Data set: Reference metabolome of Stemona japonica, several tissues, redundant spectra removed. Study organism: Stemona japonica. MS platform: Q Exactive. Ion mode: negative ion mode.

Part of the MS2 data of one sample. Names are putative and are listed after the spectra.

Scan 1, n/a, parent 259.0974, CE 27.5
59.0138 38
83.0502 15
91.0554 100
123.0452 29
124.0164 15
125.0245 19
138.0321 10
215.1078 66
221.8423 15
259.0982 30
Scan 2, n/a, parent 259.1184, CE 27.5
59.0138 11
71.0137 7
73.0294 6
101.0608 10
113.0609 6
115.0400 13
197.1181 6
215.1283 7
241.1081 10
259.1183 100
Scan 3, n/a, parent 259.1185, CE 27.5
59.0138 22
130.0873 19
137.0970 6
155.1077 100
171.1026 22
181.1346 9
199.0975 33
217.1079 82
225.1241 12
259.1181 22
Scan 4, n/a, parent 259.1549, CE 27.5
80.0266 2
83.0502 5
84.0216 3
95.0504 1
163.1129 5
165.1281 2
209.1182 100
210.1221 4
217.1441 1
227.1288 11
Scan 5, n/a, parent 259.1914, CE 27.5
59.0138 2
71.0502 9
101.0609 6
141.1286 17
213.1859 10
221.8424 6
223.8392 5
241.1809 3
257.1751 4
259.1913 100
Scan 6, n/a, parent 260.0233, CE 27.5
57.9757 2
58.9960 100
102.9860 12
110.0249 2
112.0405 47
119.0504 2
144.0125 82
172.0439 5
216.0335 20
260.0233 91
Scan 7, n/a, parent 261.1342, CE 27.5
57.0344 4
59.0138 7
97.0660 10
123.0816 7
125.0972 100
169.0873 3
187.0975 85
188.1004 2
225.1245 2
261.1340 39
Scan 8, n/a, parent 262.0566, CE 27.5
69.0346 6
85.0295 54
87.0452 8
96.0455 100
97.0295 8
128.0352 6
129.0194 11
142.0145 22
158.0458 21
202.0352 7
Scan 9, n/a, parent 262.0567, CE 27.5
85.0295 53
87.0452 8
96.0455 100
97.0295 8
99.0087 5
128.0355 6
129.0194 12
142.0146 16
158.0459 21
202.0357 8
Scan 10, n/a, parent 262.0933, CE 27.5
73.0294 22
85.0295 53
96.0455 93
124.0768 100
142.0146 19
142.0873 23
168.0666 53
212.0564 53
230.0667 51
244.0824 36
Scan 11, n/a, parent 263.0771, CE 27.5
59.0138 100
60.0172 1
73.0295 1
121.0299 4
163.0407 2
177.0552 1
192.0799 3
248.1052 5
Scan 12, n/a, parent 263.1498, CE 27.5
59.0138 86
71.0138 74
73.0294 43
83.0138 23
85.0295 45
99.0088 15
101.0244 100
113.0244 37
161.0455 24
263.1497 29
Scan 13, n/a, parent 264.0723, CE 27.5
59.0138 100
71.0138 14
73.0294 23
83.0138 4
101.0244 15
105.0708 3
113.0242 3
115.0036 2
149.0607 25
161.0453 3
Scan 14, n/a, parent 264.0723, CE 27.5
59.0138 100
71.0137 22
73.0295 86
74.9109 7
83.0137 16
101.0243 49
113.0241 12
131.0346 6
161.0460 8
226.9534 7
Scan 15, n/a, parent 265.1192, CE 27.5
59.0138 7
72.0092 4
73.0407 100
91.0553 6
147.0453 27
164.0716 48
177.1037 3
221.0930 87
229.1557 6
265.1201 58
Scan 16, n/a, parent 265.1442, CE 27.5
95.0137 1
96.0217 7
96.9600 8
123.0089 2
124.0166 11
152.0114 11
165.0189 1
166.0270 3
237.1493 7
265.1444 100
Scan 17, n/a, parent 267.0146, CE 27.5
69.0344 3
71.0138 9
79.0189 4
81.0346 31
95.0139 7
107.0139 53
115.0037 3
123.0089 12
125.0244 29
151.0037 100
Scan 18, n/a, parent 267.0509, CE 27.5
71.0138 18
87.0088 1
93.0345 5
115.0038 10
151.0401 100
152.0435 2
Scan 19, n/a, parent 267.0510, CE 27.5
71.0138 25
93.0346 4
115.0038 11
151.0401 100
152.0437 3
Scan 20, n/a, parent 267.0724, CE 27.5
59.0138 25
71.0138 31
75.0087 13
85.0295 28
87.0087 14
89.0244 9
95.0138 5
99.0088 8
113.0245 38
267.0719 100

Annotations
1 (259.0974): Composition C15H15O4-; not identified further.
Assigned peaks: 259.0982 C15H15O4- (precursor); 215.1078 C14H15O2- loss of CO2; 125.0245 C6H5O3-; 124.0164 C6H4O3-•; 123.0452 C7H7O2-; 91.0554 C7H7-; 83.0502 C5H7O-; 59.0138 C2H3O2-
2 (259.1184): C12H19O6-; most likely C12H20O6 as [M-H]-. No structure assigned.
Assigned peaks: 259.1183 C12H19O6- (precursor); 241.1081 C12H17O5- loss of H2O; 215.1283 C11H19O4- loss of CO2; 197.1181 C11H17O3- loss of CH2O3; 115.0400 C5H7O3-; 113.0609 C6H9O2-; 101.0608 C5H9O2-; 73.0294 C3H5O2-; 71.0137 C3H3O2-; 59.0138 C2H3O2-
3 (259.1185): Composition C12H19O6-; not identified further.
Assigned peaks: 259.1181 C12H19O6- (precursor); 217.1079 C10H17O5- loss of C2H2O; 199.0975 C10H15O4- loss of C2H4O2; 171.1026 C9H15O3- loss of C3H4O3; 155.1077 C9H15O2-; 137.0970 C9H13O-; 59.0138 C2H3O2-
4 (259.1549): C13H23O5-; most likely C13H24O5 as [M-H]-. No structure assigned.
Assigned peaks: 227.1288 C12H19O4- loss of CH4O; 209.1182 C12H17O3- loss of CH6O2; 163.1129 C11H15O- loss of C2H8O4; 83.0502 C5H7O-
5 (259.1914): Composition C14H27O4-; not identified further. Likely class: Fatty Acyls.
Assigned peaks: 259.1913 C14H27O4- (precursor); 241.1809 C14H25O3- loss of H2O; 213.1859 C13H25O2- loss of CH2O2; 141.1286 C9H17O-; 101.0609 C5H9O2-; 71.0502 C4H7O-; 59.0138 C2H3O2-
6 (260.0233): Formula C9H11NO6S ([M-H]-), rings plus double bonds: 5. No structure assigned.
Assigned peaks: 260.0233 C9H10NO6S- (precursor); 216.0335 C8H10NO4S- loss of CO2; 172.0439 C7H10NO2S- loss of C2O4; 144.0125 C5H6NO2S-; 112.0405 C5H6NO2-; 102.9860 C3H3O2S-; 58.9960 C2H3S-
7 (261.1342): Composition C12H21O6-; not identified further. Likely class: Hydroxy acids and derivatives.
Assigned peaks: 261.1340 C12H21O6- (precursor); 187.0975 C9H15O4- loss of C3H6O2; 125.0972 C8H13O-; 123.0816 C8H11O-; 97.0660 C6H9O-; 59.0138 C2H3O2-
8 (262.0566): C9H12NO8-; most likely C9H13NO8 as [M-H]-. No structure assigned.
Possible structures for C9H13NO8 [M-H]- (probability): Ascorbalamic acid, O=C(O)C1CC(O)(C2(O)OCC(O)C2O)C(=O)N1: 0.27; O=C1NC(=O)C(C2OC(CO)C(O)C(O)C2O)O1: 0.05; other: 0.68
Assigned peaks: 202.0352 C7H8NO6- loss of C2H4O2; 158.0458 C6H8NO4-; 142.0145 C5H4NO4-; 129.0194 C5H5O4-; 128.0352 C5H6NO3-; 97.0295 C5H5O2-; 96.0455 C5H6NO-; 87.0452 C4H7O2-; 85.0295 C4H5O2-; 69.0346 C4H5O-
9 (262.0567): C9H12NO8-; most likely C9H13NO8 as [M-H]-. No structure assigned.
Possible structures for C9H13NO8 [M-H]- (probability): Ascorbalamic acid, O=C(O)C1CC(O)(C2(O)OCC(O)C2O)C(=O)N1: 0.27; O=C1NC(=O)C(C2OC(CO)C(O)C(O)C2O)O1: 0.05; other: 0.68
Assigned peaks: 202.0357 C7H8NO6- loss of C2H4O2; 158.0459 C6H8NO4-; 142.0146 C5H4NO4-; 129.0194 C5H5O4-; 128.0355 C5H6NO3-; 99.0087 C4H3O3-; 97.0295 C5H5O2-; 96.0455 C5H6NO-; 87.0452 C4H7O2-; 85.0295 C4H5O2-
10 (262.0933): C10H16NO7-; most likely C10H17NO7 as [M-H]-. No structure assigned. Likely class: Carboxylic acids and derivatives.
Assigned peaks: 244.0824 C10H14NO6- loss of H2O; 230.0667 C9H12NO6- loss of CH4O; 212.0564 C9H10NO5- loss of CH6O2; 168.0666 C8H10NO3- loss of C2H6O4; 142.0873 C7H12NO2-; 142.0146 C5H4NO4-; 124.0768 C7H10NO-; 96.0455 C5H6NO-; 85.0295 C4H5O2-; 73.0294 C3H5O2-
11 (263.0771): C10H15O8-; most likely C10H16O8 as [M-H]-. No structure assigned.
Assigned peaks: 59.0138 C2H3O2-
12 (263.1498): C12H23O6-; most likely C12H24O6 as [M-H]-. No structure assigned.
Assigned peaks: 263.1497 C12H23O6- (precursor); 161.0455 C6H9O5-; 113.0244 C5H5O3-; 101.0244 C4H5O3-; 99.0088 C4H3O3-; 85.0295 C4H5O2-; 83.0138 C4H3O2-; 73.0294 C3H5O2-; 71.0138 C3H3O2-; 59.0138 C2H3O2-
13 (264.0723): Ion formula probably C9H14NO8-.
Possible structures for C8H13NO6 [M+HCOO]- (probability): N#CCOC1OC(CO)C(O)C(O)C1O: 0.15; N#CCOCC1OC(O)C(O)C(O)C1O (in silico): 0.04; other: 0.81
Assigned peaks: 101.0244 C4H5O3-; 83.0138 C4H3O2-; 73.0294 C3H5O2-; 71.0138 C3H3O2-; 59.0138 C2H3O2-
14 (264.0723): Ion formula probably C9H14NO8-.
Possible structures for C8H13NO6 [M+HCOO]- (probability): N#CCOC1OC(CO)C(O)C(O)C1O: 0.15; N#CCOCC1OC(O)C(O)C(O)C1O (in silico): 0.04; other: 0.81
Assigned peaks: 161.0460 C6H9O5-; 131.0346 C5H7O4-; 113.0241 C5H5O3-; 101.0243 C4H5O3-; 83.0137 C4H3O2-; 73.0295 C3H5O2-; 71.0137 C3H3O2-; 59.0138 C2H3O2-
15 (265.1192): [M-H]- of C13H18N2O4: H-Thr-Phe-OH, CC(O)C(N)C(=O)NC(Cc1ccccc1)C(=O)O, or an isomer much like it. Likely class: Carboxylic acids and derivatives.
Possible structures for C13H18N2O4 [M-H]- (probability): H-Thr-Phe-OH, CC(O)C(N)C(=O)NC(Cc1ccccc1)C(=O)O: 0.94; other: 0.06
Assigned peaks: 265.1201 C13H17N2O4- (precursor); 221.0930 C11H13N2O3- loss of C2H4O; 164.0716 C9H10NO2-; 147.0453 C9H7O2-; 91.0553 C7H7-; 73.0407 C2H5N2O-; 72.0092 C2H2NO2-; 59.0138 C2H3O2-
16 (265.1442): C15H21O4-; most likely C15H22O4 as [M-H]-. No structure assigned.
Possible structures for C15H22O4 [M-H]- (probability): Homoembelin, CCCCCCCCCC1=C(O)C(=O)C=C(O)C1=O: 0.25; other: 0.75
Assigned peaks: 265.1444 C15H21O4- (precursor); 237.1493 C14H21O3- loss of CO; 166.0270 C8H6O4-•; 165.0189 C8H5O4-; 152.0114 C7H4O4-•; 124.0166 C6H4O3-•; 96.0217 C5H4O2-•; 95.0137 C5H3O2-
17 (267.0146): Ion formula probably C11H7O8-.
Assigned peaks: 95.0139 C5H3O2-; 79.0189 C5H3O-; 71.0138 C3H3O2-
18 (267.0509): C12H11O7-; most likely C12H12O7 as [M-H]-. No structure assigned. Likely class: Benzene and substituted derivatives.
Assigned peaks: 151.0401 C8H7O3-; 115.0038 C4H3O4-; 93.0345 C6H5O-; 71.0138 C3H3O2-
19 (267.0510): C12H11O7-; most likely C12H12O7 as [M-H]-. No structure assigned. Likely class: Benzene and substituted derivatives.
Assigned peaks: 151.0401 C8H7O3-; 115.0038 C4H3O4-; 71.0138 C3H3O2-
20 (267.0724): C9H15O9-; most likely C9H16O9 as [M-H]-. No structure assigned.
Possible structures for C9H16O9 [M-H]- (probability): O=C(O)C1OC(OCC(O)CO)C(O)C(O)C1O (in silico): 0.06; O=C(O)C1OC(C(O)C(O)CO)C(O)C(O)C1O: 0.05; O=C(O)C1OC(OC(CO)CO)C(O)C(O)C1O (in silico): 0.04; other: 0.85
Assigned peaks: 267.0719 C9H15O9- (precursor); 113.0245 C5H5O3-; 99.0088 C4H3O3-; 95.0138 C5H3O2-; 89.0244 C3H5O3-; 87.0087 C3H3O3-; 85.0295 C4H5O2-; 75.0087 C2H3O3-; 71.0138 C3H3O2-; 59.0138 C2H3O2-
